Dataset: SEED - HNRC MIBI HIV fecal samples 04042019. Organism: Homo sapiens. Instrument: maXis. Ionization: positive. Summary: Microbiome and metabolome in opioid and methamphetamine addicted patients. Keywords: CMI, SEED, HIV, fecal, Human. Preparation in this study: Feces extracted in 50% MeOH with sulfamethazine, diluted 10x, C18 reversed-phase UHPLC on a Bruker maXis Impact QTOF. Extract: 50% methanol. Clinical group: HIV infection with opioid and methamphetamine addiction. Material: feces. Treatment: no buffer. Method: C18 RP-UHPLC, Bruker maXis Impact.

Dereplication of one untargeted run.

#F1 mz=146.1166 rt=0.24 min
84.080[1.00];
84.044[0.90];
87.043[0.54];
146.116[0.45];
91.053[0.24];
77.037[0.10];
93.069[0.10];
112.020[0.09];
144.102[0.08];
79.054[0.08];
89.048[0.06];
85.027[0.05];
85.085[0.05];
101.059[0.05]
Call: The ion is C7H16NO2+.
Peak formulas, by exact mass: 79.054 = C6H7+ loss of CH9NO2 | 84.044 = C4H6NO+ loss of C3H10O | 84.080 = C5H10N+ loss of C2H6O2 | 87.043 = C4H7O2+ loss of C3H9N | 93.069 = C7H9+ loss of 2 H2O + NH3 | 101.059 = C5H9O2+ loss of C2H7N | 146.116 = C7H16NO2+ (precursor)

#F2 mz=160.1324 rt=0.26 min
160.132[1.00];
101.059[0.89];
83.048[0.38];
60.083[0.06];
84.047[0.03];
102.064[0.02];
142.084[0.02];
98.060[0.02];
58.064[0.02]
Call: The ion is C8H18NO2+.
Peak formulas, by exact mass: 83.048 = C5H7O+ loss of C3H11NO | 101.059 = C5H9O2+ loss of C3H9N | 160.132 = C8H18NO2+ (precursor)

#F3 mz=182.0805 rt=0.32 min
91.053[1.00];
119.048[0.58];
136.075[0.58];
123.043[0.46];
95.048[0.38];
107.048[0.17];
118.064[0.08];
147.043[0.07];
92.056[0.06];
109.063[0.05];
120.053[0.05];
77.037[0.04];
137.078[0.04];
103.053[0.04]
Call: [M+H]+ of Tyrosine (C9H11NO3); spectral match. NC(Cc1ccc(O)cc1)C(=O)O.
Peak formulas, by exact mass: 77.037 = C6H5+ phenyl | 91.053 = C7H7+ benzyl/tropylium | 95.048 = C6H7O+ (*c1ccc(O)cc1) | 103.053 = C8H7+ loss of CH5NO3 | 107.048 = C7H7O+ hydroxybenzyl | 109.063 = C7H9O+ (*Cc1ccc(O)cc1) | 118.064 = C8H8N+ loss of CH2O2 + H2O | 119.048 = C8H7O+ loss of CH5NO2 | 123.043 = C7H7O2+ loss of C2H5NO | 136.075 = C8H10NO+ tyrosine immonium | 147.043 = C9H7O2+ loss of H2O + NH3

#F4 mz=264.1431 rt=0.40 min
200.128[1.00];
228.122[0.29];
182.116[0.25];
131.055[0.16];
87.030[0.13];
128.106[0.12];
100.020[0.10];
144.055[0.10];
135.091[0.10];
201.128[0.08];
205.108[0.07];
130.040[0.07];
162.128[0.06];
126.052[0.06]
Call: Likely formula C11H21NO6 ([M+H]+, ion C11H22NO6+). Class: Carboxylic acids and derivatives.
Structure candidates for C11H21NO6 [M+H]+, most likely first: CC(C)CC(NCC(=O)C(O)C(O)CO)C(=O)O: 19% | CC(C)CC(NCC1(O)OCC(O)C1O)C(=O)O (in silico): 16% | not listed: 65%
Peak formulas, by exact mass: 128.106 = C7H14NO+ | 182.116 = C10H16NO2+ loss of CH6O4 | 200.128 = C10H18NO3+ loss of CH2O2 + H2O | 228.122 = C11H18NO4+ loss of 2 H2O

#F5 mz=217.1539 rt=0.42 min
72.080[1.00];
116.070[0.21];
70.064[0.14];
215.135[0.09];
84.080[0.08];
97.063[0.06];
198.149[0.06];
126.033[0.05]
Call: Likely formula C10H20N2O3 ([M+H]+, ion C10H21N2O3+).
Structure candidates for C10H20N2O3 [M+H]+, most likely first: Valylvaline, CC(C)C(N)C(=O)NC(C(=O)O)C(C)C: 16% | not listed: 84%
Peak formulas, by exact mass: 70.064 = C4H8N+ | 72.080 = C4H10N+ | 84.080 = C5H10N+ | 97.063 = C6H9O+ | 116.070 = C5H10NO2+

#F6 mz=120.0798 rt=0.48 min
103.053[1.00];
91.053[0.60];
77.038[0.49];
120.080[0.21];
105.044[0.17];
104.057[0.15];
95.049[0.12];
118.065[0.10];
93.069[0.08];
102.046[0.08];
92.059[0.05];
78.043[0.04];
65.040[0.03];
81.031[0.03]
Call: The ion is C8H10N+.
Peak formulas, by exact mass: 77.038 = C6H5+ loss of C2H5N | 91.053 = C7H7+ loss of CH3N | 93.069 = C7H9+ loss of HCN | 103.053 = C8H7+ loss of NH3 | 120.080 = C8H10N+ (precursor)

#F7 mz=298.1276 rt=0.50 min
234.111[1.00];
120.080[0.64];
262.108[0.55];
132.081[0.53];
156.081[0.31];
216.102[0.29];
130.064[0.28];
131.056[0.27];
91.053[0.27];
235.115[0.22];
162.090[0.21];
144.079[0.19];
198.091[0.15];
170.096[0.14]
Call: Likely formula C14H19NO6 ([M+H]+, ion C14H20NO6+).
Structure candidates for C14H19NO6 [M+H]+, most likely first: O=C(O)C(Cc1ccccc1)NCC1(O)OCC(O)C1O: 28% | O=CC(NC(Cc1ccccc1)C(=O)O)C(O)C(O)CO (in silico): 5% | O=C(O)C(Cc1ccccc1)N=CC(O)C(O)C(O)CO (in silico): 3% | not listed: 64%
Peak formulas, by exact mass: 91.053 = C7H7+ | 120.080 = C8H10N+ | 130.064 = C9H8N+ | 132.081 = C9H10N+ | 144.079 = C10H10N+ | 162.090 = C10H12NO+ | 170.096 = C12H12N+ | 198.091 = C13H12NO+ | 234.111 = C13H16NO3+ loss of CH2O2 + H2O

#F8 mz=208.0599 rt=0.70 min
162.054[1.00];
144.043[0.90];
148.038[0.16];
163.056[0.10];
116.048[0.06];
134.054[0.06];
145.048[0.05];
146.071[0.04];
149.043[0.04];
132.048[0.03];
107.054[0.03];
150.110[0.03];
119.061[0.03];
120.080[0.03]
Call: Likely formula C10H9NO4 ([M+H]+, ion C10H10NO4+).
Structure candidates for C10H9NO4 [M+H]+, most likely first: 2-(7-hydroxy-2-oxo-1,3-dihydroindol-3-yl)acetic acid, O=C(O)CC1C(=O)Nc2c(O)cccc21: 14% | 2-(6-hydroxy-2-oxo-1,3-dihydroindol-3-yl)acetic acid, O=C(O)CC1C(=O)Nc2cc(O)ccc21: 5% | 2-(5-hydroxy-2-oxo-1,3-dihydroindol-3-yl)acetic acid, O=C(O)CC1C(=O)Nc2ccc(O)cc21 (in silico): 3% | not listed: 78%
Peak formulas, by exact mass: 116.048 = C8H6N+ loss of C2H4O4 | 144.043 = C9H6NO+ loss of CH2O2 + H2O | 148.038 = C8H6NO2+ loss of C2H4O2 | 162.054 = C9H8NO2+ loss of CH2O2

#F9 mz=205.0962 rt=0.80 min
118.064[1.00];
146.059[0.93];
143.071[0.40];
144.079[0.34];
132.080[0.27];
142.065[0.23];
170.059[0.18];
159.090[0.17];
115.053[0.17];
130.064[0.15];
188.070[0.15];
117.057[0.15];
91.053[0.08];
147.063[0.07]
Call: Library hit: Tryptophan; C11H12N2O2; [M+H]+; NC(Cc1c[nH]c2ccccc12)C(=O)O.
Peak formulas, by exact mass: 91.053 = C7H7+ | 115.053 = C9H7+ loss of C2H6N2O2 | 117.057 = C8H7N+• | 118.064 = C8H8N+ (*c1c[nH]c2ccccc12) | 130.064 = C9H8N+ indolylmethyl (quinolinium) | 132.080 = C9H10N+ (*Cc1c[nH]c2ccccc12) | 142.065 = C10H8N+ loss of CH5NO2 | 143.071 = C10H9N+• | 144.079 = C10H10N+ loss of CH3NO2 | 146.059 = C9H8NO+ loss of C2H5NO | 159.090 = C10H11N2+ tryptophan immonium | 170.059 = C11H8NO+ loss of H2O + NH3 | 188.070 = C11H10NO2+ loss of NH3

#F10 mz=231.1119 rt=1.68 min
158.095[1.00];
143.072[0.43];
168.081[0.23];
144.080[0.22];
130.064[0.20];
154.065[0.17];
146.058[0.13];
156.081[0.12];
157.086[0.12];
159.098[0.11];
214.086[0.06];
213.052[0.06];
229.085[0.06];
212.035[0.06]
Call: C13H14N2O2, seen as [M+H]+. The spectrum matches Tetrahydroharman-3-carboxylic acid, CC1NC(C(=O)O)Cc2c1[nH]c1ccccc21 (MSI level 2).
Peak formulas, by exact mass: 130.064 = C9H8N+ indolylmethyl (quinolinium) | 143.072 = C10H9N+• | 144.080 = C10H10N+ loss of C3H5NO2 | 146.058 = C9H8NO+ loss of C4H7NO | 154.065 = C11H8N+ loss of C2H7NO2 | 157.086 = C11H11N+• | 158.095 = C11H12N+ loss of C2H3NO2

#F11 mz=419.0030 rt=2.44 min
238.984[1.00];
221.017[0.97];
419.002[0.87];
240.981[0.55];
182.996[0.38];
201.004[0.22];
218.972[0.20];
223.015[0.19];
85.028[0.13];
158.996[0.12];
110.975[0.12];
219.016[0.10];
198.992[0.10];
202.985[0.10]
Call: Tentative: Sucralose (C12H19Cl3O8, [M+Na]+), OCC1OC(OC2(CCl)OC(CCl)C(O)C2O)C(O)C(O)C1Cl, or a close isomer. Compound class: Organic oxygen compounds > Organooxygen compounds.
Peak formulas, by exact mass: 85.028 = C4H5O2+ | 419.002 = C12H19Cl3NaO8+ (precursor)

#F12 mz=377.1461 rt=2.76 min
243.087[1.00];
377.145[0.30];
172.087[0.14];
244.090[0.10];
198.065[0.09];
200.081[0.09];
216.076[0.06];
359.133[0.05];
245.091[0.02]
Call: Neutral formula C17H20N4O6 ([M+H]+); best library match Riboflavin, SMILES Cc1cc2nc3c(=O)[nH]c(=O)nc-3n(CC(O)C(O)C(O)CO)c2cc1C.
Peak formulas, by exact mass: 198.065 = C11H8N3O+ | 359.133 = C17H19N4O5+ loss of H2O | 377.145 = C17H21N4O6+ (precursor)

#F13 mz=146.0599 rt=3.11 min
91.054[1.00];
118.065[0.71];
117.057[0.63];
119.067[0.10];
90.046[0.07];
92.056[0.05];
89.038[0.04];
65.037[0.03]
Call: The ion is C9H8NO+.
Peak formulas, by exact mass: 89.038 = C7H5+ loss of C2H3NO | 91.054 = C7H7+ loss of C2HNO | 117.057 = C8H7N+• | 118.065 = C8H8N+ loss of CO

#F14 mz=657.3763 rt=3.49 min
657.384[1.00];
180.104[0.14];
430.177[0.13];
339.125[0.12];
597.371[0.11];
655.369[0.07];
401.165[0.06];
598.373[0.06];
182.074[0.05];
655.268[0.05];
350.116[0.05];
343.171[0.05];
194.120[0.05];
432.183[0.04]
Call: Not annotated.

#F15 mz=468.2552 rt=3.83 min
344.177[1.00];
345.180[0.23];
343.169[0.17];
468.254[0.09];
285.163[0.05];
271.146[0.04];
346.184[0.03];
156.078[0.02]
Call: Unassigned.

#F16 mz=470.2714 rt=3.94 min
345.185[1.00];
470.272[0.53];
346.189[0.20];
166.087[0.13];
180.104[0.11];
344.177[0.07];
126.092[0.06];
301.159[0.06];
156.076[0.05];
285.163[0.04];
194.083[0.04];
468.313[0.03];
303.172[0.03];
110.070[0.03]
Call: Unassigned.

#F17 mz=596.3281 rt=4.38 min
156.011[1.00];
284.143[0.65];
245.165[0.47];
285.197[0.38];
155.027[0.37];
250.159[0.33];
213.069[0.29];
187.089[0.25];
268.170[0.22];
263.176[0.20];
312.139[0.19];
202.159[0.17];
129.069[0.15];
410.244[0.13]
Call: Likely formula C32H45N5O4S ([M+H]+, ion C32H46N5O4S+).
Structure candidates for C32H45N5O4S [M+H]+, most likely first: CC(C)C(NC(=O)N(C)Cc1csc(C(C)(C)O)n1)C(=O)NC(Cc1ccccc1)CC(O)C(N)Cc1ccccc1: 55% | CC(C)C1=NC(CN(C)C(=O)NC(C(=O)NC(Cc2ccccc2)CC(O)C(N)Cc2ccccc2)C(C)C)=CS1=O: 4% | CC(C)c1scc(CN(C)C(=O)NC(C(=O)NC(Cc2ccccc2)CC(O)C(N)Cc2ccccc2)C(C)C)[n+]1[O-]: 3% | not listed: 38%
Peak formulas, by exact mass: 129.069 = C10H9+ | 155.027 = C6H7N2OS+ | 156.011 = C6H6NO2S+ | 187.089 = C8H15N2OS+ | 202.159 = C14H20N+ | 213.069 = C17H9+ | 250.159 = C15H24NS+ | 268.170 = C15H26NOS+ | 284.143 = C18H22NS+ | 285.197 = C15H29N2OS+ | 312.139 = C19H22NOS+

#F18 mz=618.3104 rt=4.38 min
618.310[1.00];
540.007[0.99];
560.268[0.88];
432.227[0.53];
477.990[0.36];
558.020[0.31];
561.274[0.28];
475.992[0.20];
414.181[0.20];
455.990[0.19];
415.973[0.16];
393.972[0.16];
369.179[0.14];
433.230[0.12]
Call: No confident match or formula.

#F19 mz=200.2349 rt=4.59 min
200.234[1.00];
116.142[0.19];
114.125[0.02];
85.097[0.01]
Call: The ion is C13H30N+. Class: Organonitrogen compounds.
Peak formulas, by exact mass: 116.142 = C7H18N+ loss of C6H12 | 200.234 = C13H30N+ (precursor)

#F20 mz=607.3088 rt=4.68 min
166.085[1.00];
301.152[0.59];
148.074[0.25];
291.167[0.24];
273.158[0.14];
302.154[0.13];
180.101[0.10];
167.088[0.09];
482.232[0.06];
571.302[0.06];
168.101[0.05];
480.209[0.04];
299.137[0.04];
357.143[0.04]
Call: Likely formula C33H42N4O7 ([M+H]+, ion C33H43N4O7+).
Peak formulas, by exact mass: 148.074 = C9H10NO+ | 166.085 = C9H12NO2+ | 168.101 = C9H14NO2+ | 180.101 = C10H14NO2+ | 273.158 = C16H21N2O2+ | 291.167 = C16H23N2O3+ | 299.137 = C17H19N2O3+ | 301.152 = C17H21N2O3+

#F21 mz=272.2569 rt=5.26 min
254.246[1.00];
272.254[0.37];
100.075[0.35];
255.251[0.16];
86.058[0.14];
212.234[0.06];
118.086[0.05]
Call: Likely formula C16H33NO2 ([M+H]+, ion C16H34NO2+).
Structure candidates for C16H33NO2 [M+H]+, most likely first: CCCCCCCCCCCCN1CCOC(O)C1 (in silico): 11% | not listed: 89%
Peak formulas, by exact mass: 86.058 = C4H8NO+ | 100.075 = C5H10NO+ | 254.246 = C16H32NO+ loss of H2O | 272.254 = C16H34NO2+ (precursor)

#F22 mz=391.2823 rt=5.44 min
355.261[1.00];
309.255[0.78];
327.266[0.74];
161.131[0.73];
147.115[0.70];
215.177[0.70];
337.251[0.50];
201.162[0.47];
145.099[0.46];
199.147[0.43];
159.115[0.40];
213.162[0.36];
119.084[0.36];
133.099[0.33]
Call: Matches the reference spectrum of 12-Ketolithocholic acid. Formula C24H38O4, ion [M+H]+, structure O=C1CC2C(CCC3CC(O)CCC32C)C2CCC(C(C)CCC(=O)O)C12C. (Steroids and steroid derivatives).
Peak formulas, by exact mass: 119.084 = C9H11+ | 133.099 = C10H13+ | 145.099 = C11H13+ | 147.115 = C11H15+ | 159.115 = C12H15+ | 161.131 = C12H17+ | 199.147 = C15H19+ | 201.162 = C15H21+ | 213.162 = C16H21+ | 215.177 = C16H23+ | 309.255 = C23H33+ loss of CH6O4 | 327.266 = C23H35O+ loss of CH2O2 + H2O | 337.251 = C24H33O+ loss of 3 H2O | 355.261 = C24H35O2+ loss of 2 H2O

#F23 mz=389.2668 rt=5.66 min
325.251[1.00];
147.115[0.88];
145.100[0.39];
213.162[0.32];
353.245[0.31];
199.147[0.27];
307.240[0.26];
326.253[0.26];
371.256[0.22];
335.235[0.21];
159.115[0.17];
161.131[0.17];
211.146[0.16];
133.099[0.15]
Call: The ion is C24H37O4+. Class: Steroids and steroid derivatives.
Peak formulas, by exact mass: 133.099 = C10H13+ | 145.100 = C11H13+ | 147.115 = C11H15+ | 159.115 = C12H15+ | 161.131 = C12H17+ | 199.147 = C15H19+ | 211.146 = C16H19+ | 213.162 = C16H21+ | 307.240 = C23H31+ loss of CH6O4 | 325.251 = C23H33O+ loss of CH2O2 + H2O | 335.235 = C24H31O+ loss of 3 H2O | 353.245 = C24H33O2+ loss of 2 H2O | 371.256 = C24H35O3+ loss of H2O

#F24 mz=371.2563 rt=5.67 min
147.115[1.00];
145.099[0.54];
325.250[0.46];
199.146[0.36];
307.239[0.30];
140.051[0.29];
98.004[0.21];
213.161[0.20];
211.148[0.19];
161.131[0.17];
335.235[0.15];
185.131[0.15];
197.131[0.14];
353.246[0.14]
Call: The ion is C24H35O3+. Class: Steroids and steroid derivatives.
Peak formulas, by exact mass: 145.099 = C11H13+ | 147.115 = C11H15+ | 161.131 = C12H17+ | 185.131 = C14H17+ | 197.131 = C15H17+ | 199.146 = C15H19+ | 211.148 = C16H19+ | 213.161 = C16H21+ | 307.239 = C23H31+ loss of CH2O2 + H2O | 325.250 = C23H33O+ loss of CH2O2 | 335.235 = C24H31O+ loss of 2 H2O | 353.246 = C24H33O2+ loss of H2O

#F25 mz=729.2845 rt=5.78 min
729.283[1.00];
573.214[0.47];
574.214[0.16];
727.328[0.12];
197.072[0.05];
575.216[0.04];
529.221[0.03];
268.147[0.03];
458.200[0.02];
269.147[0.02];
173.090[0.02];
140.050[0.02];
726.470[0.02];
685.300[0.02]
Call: Level 3: related to the [M+Na]+ ion of Ritonavir, CC(C)c1nc(CN(C)C(=O)NC(C(=O)NC(Cc2ccccc2)CC(O)C(Cc2ccccc2)NC(=O)OCc2cncs2)C(C)C)cs1, with -CH2 (-14.0157 Da). (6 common, 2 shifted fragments) That gives C36H46N6O5S2 ([M+Na]+). The formula is firmer than the structure.

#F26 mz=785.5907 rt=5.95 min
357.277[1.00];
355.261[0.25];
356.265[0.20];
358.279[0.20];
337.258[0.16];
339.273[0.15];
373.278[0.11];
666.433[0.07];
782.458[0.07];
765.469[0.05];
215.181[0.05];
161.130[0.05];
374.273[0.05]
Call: The ion is C48H81O8+.
Peak formulas, by exact mass: 355.261 = C24H35O2+ | 356.265 = C24H36O2+• | 357.277 = C24H37O2+

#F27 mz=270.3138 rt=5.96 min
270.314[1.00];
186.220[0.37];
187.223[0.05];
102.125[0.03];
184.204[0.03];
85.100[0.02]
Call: The ion is C18H40N+. Class: Organonitrogen compounds.
Peak formulas, by exact mass: 85.100 = C6H13+ | 184.204 = C12H26N+ loss of C6H14 | 186.220 = C12H28N+ loss of C6H12 | 270.314 = C18H40N+ (precursor)

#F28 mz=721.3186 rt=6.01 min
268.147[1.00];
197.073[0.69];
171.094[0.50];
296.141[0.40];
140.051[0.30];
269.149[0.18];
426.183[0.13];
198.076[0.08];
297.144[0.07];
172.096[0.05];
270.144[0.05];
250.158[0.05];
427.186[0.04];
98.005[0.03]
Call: Putatively Ritonavir (C37H48N6O5S2, [M+H]+): CC(C)c1nc(CN(C)C(=O)NC(C(=O)NC(Cc2ccccc2)CC(O)C(Cc2ccccc2)NC(=O)OCc2cncs2)C(C)C)cs1.
Peak formulas, by exact mass: 140.051 = C7H10NS+ (*Cc1csc(C(C)C)n1) | 171.094 = C8H15N2S+ (*N(C)Cc1csc(C(C)C)n1) | 197.073 = C9H13N2OS+ (*C(=O)N(C)Cc1csc(C(C)C)n1)

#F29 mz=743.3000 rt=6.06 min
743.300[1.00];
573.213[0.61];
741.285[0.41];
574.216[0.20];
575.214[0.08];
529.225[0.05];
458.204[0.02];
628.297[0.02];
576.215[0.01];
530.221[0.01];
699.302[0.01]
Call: Formula C37H48N6O5S2, ion [M+Na]+. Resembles Ritonavir (CC(C)c1nc(CN(C)C(=O)NC(C(=O)NC(Cc2ccccc2)CC(O)C(Cc2ccccc2)NC(=O)OCc2cncs2)C(C)C)cs1) but not peak for peak; possibly an isomer. Compound class: Organic acids and derivatives > Carboxylic acids and derivatives.
Peak formulas, by exact mass: 699.302 = C36H48N6NaO3S2+ loss of CO2 | 743.300 = C37H48N6NaO5S2+ (precursor)

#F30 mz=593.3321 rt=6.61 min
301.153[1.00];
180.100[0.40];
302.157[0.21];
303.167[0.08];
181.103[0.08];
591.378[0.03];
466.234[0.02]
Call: The ion is C33H45N4O6+. Class: Tetrapyrroles and derivatives.
Peak formulas, by exact mass: 180.100 = C10H14NO2+ | 301.153 = C17H21N2O3+ | 303.167 = C17H23N2O3+

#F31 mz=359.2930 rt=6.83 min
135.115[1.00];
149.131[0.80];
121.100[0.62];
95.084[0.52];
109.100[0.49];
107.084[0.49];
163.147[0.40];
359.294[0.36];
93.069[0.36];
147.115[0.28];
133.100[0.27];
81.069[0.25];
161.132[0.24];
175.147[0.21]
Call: The ion is C24H39O2+. Class: Steroids and steroid derivatives.
Peak formulas, by exact mass: 81.069 = C6H9+ | 93.069 = C7H9+ | 95.084 = C7H11+ | 107.084 = C8H11+ | 109.100 = C8H13+ | 121.100 = C9H13+ | 133.100 = C10H13+ | 135.115 = C10H15+ | 147.115 = C11H15+ | 149.131 = C11H17+ | 161.132 = C12H17+ | 163.147 = C12H19+ | 175.147 = C13H19+ | 359.294 = C24H39O2+ (precursor)

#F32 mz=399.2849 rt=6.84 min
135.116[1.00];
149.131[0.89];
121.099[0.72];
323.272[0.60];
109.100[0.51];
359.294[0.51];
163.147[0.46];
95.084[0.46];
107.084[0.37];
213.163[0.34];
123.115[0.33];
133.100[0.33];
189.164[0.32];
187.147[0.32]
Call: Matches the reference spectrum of Lithocholic acid. Formula C24H40O3, ion [M+Na]+, structure CC(CCC(=O)O)C1CCC2C3CCC4CC(O)CCC4(C)C3CCC12C. Class: Lipids and lipid-like molecules / Steroids and steroid derivatives.
Peak formulas, by exact mass: 95.084 = C7H11+ | 107.084 = C8H11+ | 109.100 = C8H13+ | 121.099 = C9H13+ | 123.115 = C9H15+ | 133.100 = C10H13+ | 135.116 = C10H15+ | 149.131 = C11H17+ | 163.147 = C12H19+ | 187.147 = C14H19+ | 213.163 = C16H21+ | 323.272 = C24H35+ loss of H5NaO3

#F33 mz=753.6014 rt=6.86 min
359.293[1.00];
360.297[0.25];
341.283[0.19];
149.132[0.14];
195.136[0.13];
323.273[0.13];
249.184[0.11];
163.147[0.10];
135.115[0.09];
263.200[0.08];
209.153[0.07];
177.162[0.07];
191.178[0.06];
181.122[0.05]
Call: The ion is C48H81O6+. Class: Steroids and steroid derivatives.
Peak formulas, by exact mass: 135.115 = C10H15+ | 149.132 = C11H17+ | 163.147 = C12H19+ | 177.162 = C13H21+ | 191.178 = C14H23+ | 195.136 = C12H19O2+ | 209.153 = C13H21O2+ | 249.184 = C16H25O2+ | 263.200 = C17H27O2+ | 323.273 = C24H35+ | 341.283 = C24H37O+ | 359.293 = C24H39O2+
